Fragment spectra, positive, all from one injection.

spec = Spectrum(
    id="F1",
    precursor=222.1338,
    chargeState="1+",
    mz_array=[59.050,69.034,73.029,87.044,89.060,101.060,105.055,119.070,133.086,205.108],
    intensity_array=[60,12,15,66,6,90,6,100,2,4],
    annotation=["C3H7O+","C4H5O+","C3H5O2+","C4H7O2+","C4H9O2+","C5H9O2+","C4H9O3+","C5H11O3+","","C9H17O5+ (NH3 lost)"]
)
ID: Likely formula C9H16O5 ([M+NH4]+, ion C9H20NO5+). (p = 0.99). It comes off at 2.1 min.
Candidates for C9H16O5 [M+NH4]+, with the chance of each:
[(2R)-4-methoxy-4-oxobutan-2-yl] (3R)-3-hydroxybutanoate, COC(=O)CC(C)OC(=O)CC(C)O (in silico) 15%
none of these 85%

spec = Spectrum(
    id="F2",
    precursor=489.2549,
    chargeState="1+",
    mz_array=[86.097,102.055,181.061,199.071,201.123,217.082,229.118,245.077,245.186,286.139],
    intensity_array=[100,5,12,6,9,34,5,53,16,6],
    annotation=["C5H12N+","C4H8NO2+","C8H9N2O3+","C8H11N2O4+","C9H17N2O3+","C8H13N2O5+","C10H17N2O4+","C9H13N2O6+","C12H25N2O3+","C12H20N3O5+"]
)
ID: Likely formula C21H36N4O9 ([M+H]+, ion C21H37N4O9+). Likely class: Polypeptides. (p = 0.98). It comes off at 2.0 min.

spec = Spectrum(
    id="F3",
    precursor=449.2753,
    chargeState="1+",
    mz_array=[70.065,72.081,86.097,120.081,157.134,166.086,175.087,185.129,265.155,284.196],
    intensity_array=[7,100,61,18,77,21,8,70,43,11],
    annotation=["C4H8N+","C4H10N+","C5H12N+","C8H10N+","C8H17N2O+","C9H12NO2+","C10H11N2O+","C9H17N2O2+","C14H21N2O3+","C14H26N3O3+"]
)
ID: Likely formula C23H36N4O5 ([M+H]+, ion C23H37N4O5+). Likely class: Polypeptides. (p = 1.00). It comes off at 2.3 min.

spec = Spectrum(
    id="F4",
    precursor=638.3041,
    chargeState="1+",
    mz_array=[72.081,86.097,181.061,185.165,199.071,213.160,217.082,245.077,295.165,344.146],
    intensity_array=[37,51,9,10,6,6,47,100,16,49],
    annotation=["C4H10N+","C5H12N+","C8H9N2O3+","C10H21N2O+","C8H11N2O4+","C11H21N2O2+","C8H13N2O5+","C9H13N2O6+","C15H23N2O4+","C14H22N3O7+"]
)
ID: Likely formula C29H43N5O11 ([M+H]+, ion C29H44N5O11+). Likely class: Carboxylic acids and derivatives. (p = 0.99). It comes off at 1.9 min.
Candidates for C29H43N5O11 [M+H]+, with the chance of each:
CCC(C)C(NC(=O)C(NC(=O)C(CCC(=O)O)NC(=O)C(N)CC(=O)O)C(C)C)C(=O)NC(Cc1ccc(O)cc1)C(=O)O (in silico) 20%
none of these 80%

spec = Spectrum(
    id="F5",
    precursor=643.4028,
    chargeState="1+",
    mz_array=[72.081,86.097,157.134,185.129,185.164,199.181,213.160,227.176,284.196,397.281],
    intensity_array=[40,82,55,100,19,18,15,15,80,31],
    annotation=["C4H10N+","C5H12N+","C8H17N2O+","C9H17N2O2+","C10H21N2O+","C11H23N2O+","C11H21N2O2+","C12H23N2O2+","C14H26N3O3+",""]
)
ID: Likely formula C30H54N6O9 ([M+H]+, ion C30H55N6O9+). Likely class: Carboxylic acids and derivatives. (p = 0.99). It comes off at 2.3 min.

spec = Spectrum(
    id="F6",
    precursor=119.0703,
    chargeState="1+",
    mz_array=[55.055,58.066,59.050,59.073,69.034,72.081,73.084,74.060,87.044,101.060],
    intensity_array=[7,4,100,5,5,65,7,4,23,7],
    annotation=["C4H7+ (CH2O2 + H2O lost)","","C3H7O+ (C2H4O2 lost)","","C4H5O+ (CH6O2 lost)","","","","C4H7O2+ (CH4O lost)","C5H9O2+ (H2O lost)"]
)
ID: Likely formula C5H10O3 ([M+H]+, ion C5H11O3+). (p = 0.96). It comes off at 2.1 min.
Candidates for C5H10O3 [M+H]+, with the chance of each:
COC(=O)CC(C)O 19%
3-hydroxypentanoic acid, CCC(O)CC(=O)O 10%
3-methoxybutanoic acid, COC(C)CC(=O)O 5%
none of these 66%

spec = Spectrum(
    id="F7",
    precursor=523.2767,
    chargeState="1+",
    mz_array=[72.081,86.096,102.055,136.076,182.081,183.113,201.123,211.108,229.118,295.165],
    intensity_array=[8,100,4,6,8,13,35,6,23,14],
    annotation=["C4H10N+","C5H12N+","","C8H10NO+","C9H12NO3+","C9H15N2O2+","C9H17N2O3+","C10H15N2O3+","C10H17N2O4+","C15H23N2O4+"]
)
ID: Likely formula C25H38N4O8 ([M+H]+, ion C25H39N4O8+). Likely class: Polypeptides. (p = 1.00). It comes off at 1.9 min.
Candidates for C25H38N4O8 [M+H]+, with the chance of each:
CCC(C)C(NC(=O)C(NC(=O)C(N)CCC(=O)O)C(C)C)C(=O)NC(Cc1ccc(O)cc1)C(=O)O (in silico) 14%
CC(C)CC(NC(=O)C(NC(=O)C(N)CCC(=O)O)C(C)C)C(=O)NC(Cc1ccc(O)cc1)C(=O)O (in silico) 3%
none of these 83%

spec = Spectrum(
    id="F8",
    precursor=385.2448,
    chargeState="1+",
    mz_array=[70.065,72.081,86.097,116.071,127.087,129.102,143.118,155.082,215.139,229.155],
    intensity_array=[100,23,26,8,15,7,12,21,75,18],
    annotation=["C4H8N+","C4H10N+","C5H12N+","C5H10NO2+","C6H11N2O+","C6H13N2O+","C7H15N2O+","C7H11N2O2+","C10H19N2O3+","C11H21N2O3+"]
)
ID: Likely formula C18H32N4O5 ([M+H]+, ion C18H33N4O5+). Likely class: Polypeptides. (p = 0.95). It comes off at 1.9 min.

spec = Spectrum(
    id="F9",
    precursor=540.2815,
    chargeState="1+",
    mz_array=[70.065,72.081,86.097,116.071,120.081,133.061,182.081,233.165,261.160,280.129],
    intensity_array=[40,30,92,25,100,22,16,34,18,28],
    annotation=["C4H8N+","C4H10N+","C5H12N+","C5H10NO2+","C8H10N+","C4H9N2O3+","C9H12NO3+","C14H21N2O+","C15H21N2O2+","C13H18N3O4+"]
)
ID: Composition C28H38N5O6+; not identified further. Likely class: Polypeptides. (p = 0.95). It comes off at 2.3 min.

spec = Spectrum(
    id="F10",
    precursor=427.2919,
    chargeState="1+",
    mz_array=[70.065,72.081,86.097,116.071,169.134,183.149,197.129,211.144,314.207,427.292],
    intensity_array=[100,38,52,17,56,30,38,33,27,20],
    annotation=["C4H8N+","C4H10N+","C5H12N+","C5H10NO2+","C9H17N2O+","C10H19N2O+","C10H17N2O2+","C11H19N2O2+","C15H28N3O4+","C21H39N4O5+ (precursor)"]
)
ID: Likely formula C21H38N4O5 ([M+H]+, ion C21H39N4O5+). (p = 0.98). It comes off at 2.0 min.

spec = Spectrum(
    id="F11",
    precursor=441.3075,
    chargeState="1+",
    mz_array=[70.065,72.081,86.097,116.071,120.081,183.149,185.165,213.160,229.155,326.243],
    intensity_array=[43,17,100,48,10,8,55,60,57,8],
    annotation=["C4H8N+","C4H10N+","C5H12N+","C5H10NO2+","C8H10N+","C10H19N2O+","C10H21N2O+","C11H21N2O2+","C11H21N2O3+","C17H32N3O3+"]
)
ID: Likely formula C22H40N4O5 ([M+H]+, ion C22H41N4O5+). Likely class: Polypeptides. (p = 0.98). It comes off at 2.2 min.

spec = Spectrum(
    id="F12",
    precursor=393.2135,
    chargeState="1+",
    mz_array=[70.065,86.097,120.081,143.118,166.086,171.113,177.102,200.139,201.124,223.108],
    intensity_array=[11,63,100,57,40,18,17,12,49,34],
    annotation=["C4H8N+","C5H12N+","C8H10N+","C7H15N2O+","C9H12NO2+","C8H15N2O2+","C10H13N2O+","C9H18N3O2+","C9H17N2O3+","C11H15N2O3+"]
)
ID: Likely formula C19H28N4O5 ([M+H]+, ion C19H29N4O5+). Likely class: Polypeptides. (p = 0.96). It comes off at 2.1 min.

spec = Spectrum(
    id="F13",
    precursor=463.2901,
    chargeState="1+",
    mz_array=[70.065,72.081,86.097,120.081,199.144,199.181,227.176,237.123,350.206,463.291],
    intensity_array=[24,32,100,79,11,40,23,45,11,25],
    annotation=["C4H8N+","C4H10N+","C5H12N+","C8H10N+","C10H19N2O2+","C11H23N2O+","C12H23N2O2+","C12H17N2O3+","","C24H39N4O5+ (precursor)"]
)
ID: Likely formula C24H38N4O5 ([M+H]+, ion C24H39N4O5+). (p = 0.96). It comes off at 2.2 min.
Candidates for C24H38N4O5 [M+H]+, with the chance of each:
CC(C)CC(N)C(=O)NC(CC(C)C)C(=O)NC(C)C(=O)NC(Cc1ccccc1)C(=O)O 18%
CCC(C)C(NC(=O)C(N)CC(C)C)C(=O)NC(C)C(=O)NC(Cc1ccccc1)C(=O)O (in silico) 3%
none of these 79%

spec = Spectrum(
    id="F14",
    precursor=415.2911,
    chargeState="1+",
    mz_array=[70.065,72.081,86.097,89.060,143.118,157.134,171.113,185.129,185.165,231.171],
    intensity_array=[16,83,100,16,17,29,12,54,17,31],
    annotation=["C4H8N+","C4H10N+","C5H12N+","","C7H15N2O+","C8H17N2O+","C8H15N2O2+","C9H17N2O2+","C10H21N2O+","C11H23N2O3+"]
)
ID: Likely formula C20H38N4O5 ([M+H]+, ion C20H39N4O5+). Likely class: Polypeptides. (p = 0.96). It comes off at 2.1 min.
Candidates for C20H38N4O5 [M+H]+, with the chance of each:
CCC(C)C(NC(=O)C(NC(=O)C(NC(=O)C(C)N)C(C)CC)C(C)C)C(=O)O (in silico) 7%
CCC(C)C(NC(=O)C(C)N)C(=O)NC(C(=O)NC(CC(C)C)C(=O)O)C(C)C (in silico) 3%
none of these 90%

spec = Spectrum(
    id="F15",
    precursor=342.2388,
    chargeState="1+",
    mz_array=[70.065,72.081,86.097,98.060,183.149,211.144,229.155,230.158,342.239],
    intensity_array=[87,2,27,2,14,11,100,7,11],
    annotation=["C4H8N+","C4H10N+","C5H12N+","C5H8NO+","C10H19N2O+","C11H19N2O2+","C11H21N2O3+","","C17H32N3O4+ (precursor)"]
)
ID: Neutral formula C17H31N3O4 ([M+H]+); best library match diprotin A, SMILES CCC(C)C(N)C(=O)N1CCCC1C(=O)NC(C(=O)O)C(C)CC. A positional isomer or stereoisomer could give the same spectrum. Belongs to Carboxylic acids and derivatives. It comes off at 2.0 min.

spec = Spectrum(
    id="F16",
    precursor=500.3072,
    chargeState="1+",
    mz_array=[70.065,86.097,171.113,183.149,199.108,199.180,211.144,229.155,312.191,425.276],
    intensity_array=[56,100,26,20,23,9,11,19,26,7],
    annotation=["C4H8N+","C5H12N+","C8H15N2O2+","C10H19N2O+","C9H15N2O3+","C11H23N2O+","C11H19N2O2+","C11H21N2O3+","C15H26N3O4+","C21H37N4O5+ (C2H5NO2 lost)"]
)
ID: Likely formula C23H41N5O7 ([M+H]+, ion C23H42N5O7+). Likely class: Polypeptides. (p = 0.99). It comes off at 1.9 min.

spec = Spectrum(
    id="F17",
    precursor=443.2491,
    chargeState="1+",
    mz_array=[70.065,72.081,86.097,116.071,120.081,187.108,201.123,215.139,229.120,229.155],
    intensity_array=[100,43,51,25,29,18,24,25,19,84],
    annotation=["C4H8N+","C4H10N+","C5H12N+","C5H10NO2+","C8H10N+","C8H15N2O3+","C9H17N2O3+","C10H19N2O3+","C13H15N3O+•","C11H21N2O3+"]
)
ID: Likely formula C20H34N4O7 ([M+H]+, ion C20H35N4O7+). (p = 0.99). It comes off at 1.9 min.

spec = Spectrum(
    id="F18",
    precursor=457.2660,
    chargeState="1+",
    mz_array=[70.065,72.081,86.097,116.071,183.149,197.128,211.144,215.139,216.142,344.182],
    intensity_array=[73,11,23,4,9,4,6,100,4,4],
    annotation=["C4H8N+","C4H10N+","C5H12N+","","C10H19N2O+","C10H17N2O2+","C11H19N2O2+","C10H19N2O3+","",""]
)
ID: Likely formula C21H36N4O7 ([M+H]+, ion C21H37N4O7+). (p = 0.94). It comes off at 1.9 min.

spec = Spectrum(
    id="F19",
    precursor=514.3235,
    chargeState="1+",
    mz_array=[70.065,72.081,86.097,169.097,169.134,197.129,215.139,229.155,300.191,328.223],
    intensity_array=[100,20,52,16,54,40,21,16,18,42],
    annotation=["C4H8N+","C4H10N+","C5H12N+","C8H13N2O2+","C9H17N2O+","C10H17N2O2+","C10H19N2O3+","C11H21N2O3+","C14H26N3O4+","C16H30N3O4+"]
)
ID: Likely formula C24H43N5O7 ([M+H]+, ion C24H44N5O7+). Likely class: Polypeptides. (p = 0.93). It comes off at 2.1 min.

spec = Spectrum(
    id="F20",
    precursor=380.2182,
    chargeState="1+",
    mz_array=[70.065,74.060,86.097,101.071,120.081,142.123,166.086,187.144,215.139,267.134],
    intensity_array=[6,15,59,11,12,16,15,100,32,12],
    annotation=["C4H8N+","C3H8NO+","C5H12N+","C4H9N2O+","C8H10N+","C8H16NO+","C9H12NO2+","C9H19N2O2+","C10H19N2O3+","C13H19N2O4+"]
)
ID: Likely formula C19H29N3O5 ([M+H]+, ion C19H30N3O5+). (p = 0.98). It comes off at 2.1 min.
Candidates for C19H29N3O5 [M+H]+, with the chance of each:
Thr-Ile-Phe, CCC(C)C(NC(=O)C(N)C(C)O)C(=O)NC(Cc1ccccc1)C(=O)O 44%
Thr-Leu-Phe, CC(C)CC(NC(=O)C(N)C(C)O)C(=O)NC(Cc1ccccc1)C(=O)O 7%
none of these 49%

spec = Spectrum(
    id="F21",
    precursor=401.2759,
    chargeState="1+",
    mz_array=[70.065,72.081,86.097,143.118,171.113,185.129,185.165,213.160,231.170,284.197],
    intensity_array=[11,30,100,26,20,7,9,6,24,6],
    annotation=["C4H8N+","C4H10N+","C5H12N+","C7H15N2O+","C8H15N2O2+","C9H17N2O2+","C10H21N2O+","C11H21N2O2+","C11H23N2O3+","C14H26N3O3+"]
)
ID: Likely formula C19H36N4O5 ([M+H]+, ion C19H37N4O5+). (p = 0.98). It comes off at 1.9 min.

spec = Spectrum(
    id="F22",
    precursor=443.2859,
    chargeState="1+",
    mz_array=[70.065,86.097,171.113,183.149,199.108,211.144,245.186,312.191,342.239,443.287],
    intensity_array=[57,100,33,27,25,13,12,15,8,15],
    annotation=["C4H8N+","C5H12N+","C8H15N2O2+","C10H19N2O+","C9H15N2O3+","C11H19N2O2+","C12H25N2O3+","C15H26N3O4+","C17H32N3O4+","C21H39N4O6+ (precursor)"]
)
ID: Likely formula C21H38N4O6 ([M+H]+, ion C21H39N4O6+). (p = 0.97). It comes off at 2.0 min.

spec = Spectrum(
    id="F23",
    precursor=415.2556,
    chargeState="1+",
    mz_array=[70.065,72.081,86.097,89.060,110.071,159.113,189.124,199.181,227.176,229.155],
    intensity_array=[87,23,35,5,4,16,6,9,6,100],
    annotation=["C4H8N+","C4H10N+","C5H12N+","C4H9O2+","C5H8N3+","C7H15N2O2+","C8H17N2O3+","C11H23N2O+","C12H23N2O2+","C11H21N2O3+"]
)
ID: Likely formula C19H34N4O6 ([M+H]+, ion C19H35N4O6+). (p = 0.91). It comes off at 1.9 min.
Candidates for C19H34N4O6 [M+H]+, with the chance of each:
CCC(C)C(NC(=O)C1CCCN1C(=O)C(NC(=O)C(N)CO)C(C)C)C(=O)O 11%
none of these 89%

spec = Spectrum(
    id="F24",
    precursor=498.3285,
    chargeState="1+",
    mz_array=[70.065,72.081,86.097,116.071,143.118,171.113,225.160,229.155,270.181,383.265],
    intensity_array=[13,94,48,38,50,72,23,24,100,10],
    annotation=["C4H8N+","C4H10N+","C5H12N+","C5H10NO2+","C7H15N2O+","C8H15N2O2+","C12H21N2O2+","C11H21N2O3+","C13H24N3O3+","C19H35N4O4+"]
)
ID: Likely formula C24H43N5O6 ([M+H]+, ion C24H44N5O6+). (p = 0.99). It comes off at 2.3 min.

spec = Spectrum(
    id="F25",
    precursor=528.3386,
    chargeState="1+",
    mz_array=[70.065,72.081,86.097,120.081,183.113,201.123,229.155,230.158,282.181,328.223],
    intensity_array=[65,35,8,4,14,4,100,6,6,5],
    annotation=["C4H8N+","C4H10N+","C5H12N+","","C9H15N2O2+","","C11H21N2O3+","","C14H24N3O3+","C16H30N3O4+"]
)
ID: Likely formula C25H45N5O7 ([M+H]+, ion C25H46N5O7+). Likely class: Polypeptides. (p = 0.96). It comes off at 2.2 min.

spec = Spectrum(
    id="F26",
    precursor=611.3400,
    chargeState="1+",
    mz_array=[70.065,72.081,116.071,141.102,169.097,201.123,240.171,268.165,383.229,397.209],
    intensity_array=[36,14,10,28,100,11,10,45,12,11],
    annotation=["C4H8N+","C4H10N+","C5H10NO2+","C7H13N2O+","C8H13N2O2+","C9H17N2O3+","C12H22N3O2+","C13H22N3O3+","","C18H29N4O6+"]
)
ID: Likely formula C28H46N6O9 ([M+H]+, ion C28H47N6O9+). Likely class: Polypeptides. (p = 0.99). It comes off at 1.9 min.

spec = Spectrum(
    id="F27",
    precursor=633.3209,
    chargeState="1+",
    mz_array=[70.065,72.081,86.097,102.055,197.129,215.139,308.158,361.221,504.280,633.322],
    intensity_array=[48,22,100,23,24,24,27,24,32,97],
    annotation=["C4H8N+","C4H10N+","C5H12N+","C4H8NO2+","C10H17N2O2+","C10H19N2O3+","","","C23H39N5NaO6+","C28H46N6NaO9+ (precursor)"]
)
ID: Likely formula C28H46N6O9 ([M+Na]+, ion C28H46N6NaO9+). Another ion of the same compound would help confirm this. (p = 0.93). It comes off at 1.9 min.

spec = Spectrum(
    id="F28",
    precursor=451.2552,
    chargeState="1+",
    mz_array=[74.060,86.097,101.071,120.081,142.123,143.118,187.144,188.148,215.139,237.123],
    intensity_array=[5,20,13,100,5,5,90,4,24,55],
    annotation=["C3H8NO+","C5H12N+","C4H9N2O+","C8H10N+","C8H16NO+","C7H15N2O+","C9H19N2O2+","","C10H19N2O3+","C12H17N2O3+"]
)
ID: Composition C22H35N4O6+; not identified further. Likely class: Polypeptides. (p = 1.00). It comes off at 2.0 min.

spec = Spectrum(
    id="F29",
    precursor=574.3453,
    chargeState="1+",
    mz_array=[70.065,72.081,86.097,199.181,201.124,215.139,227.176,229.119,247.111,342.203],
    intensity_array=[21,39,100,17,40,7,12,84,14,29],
    annotation=["C4H8N+","C4H10N+","C5H12N+","C11H23N2O+","C9H17N2O3+","C10H19N2O3+","C12H23N2O2+","C10H17N2O4+","C18H15O+","C16H28N3O5+"]
)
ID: Likely formula C26H47N5O9 ([M+H]+, ion C26H48N5O9+). (p = 0.97). It comes off at 2.0 min.

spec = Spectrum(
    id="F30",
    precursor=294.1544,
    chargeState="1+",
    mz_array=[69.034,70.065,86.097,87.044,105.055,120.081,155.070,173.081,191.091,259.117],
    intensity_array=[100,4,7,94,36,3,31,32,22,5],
    annotation=["C4H5O+","","","C4H7O2+","C4H9O3+","","C8H11O3+","C8H13O4+","C8H15O5+","C12H19O6+ (H2O + NH3 lost)"]
)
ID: Composition C12H24NO7+; not identified further. (p = 1.00). It comes off at 2.3 min.

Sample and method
Source given for the study: environmental samples
Acquired on: Q Exactive
Preparation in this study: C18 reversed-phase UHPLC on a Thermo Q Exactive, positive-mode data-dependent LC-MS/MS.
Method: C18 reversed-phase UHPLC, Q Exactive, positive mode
Dataset: EMP 500 Metabolomics
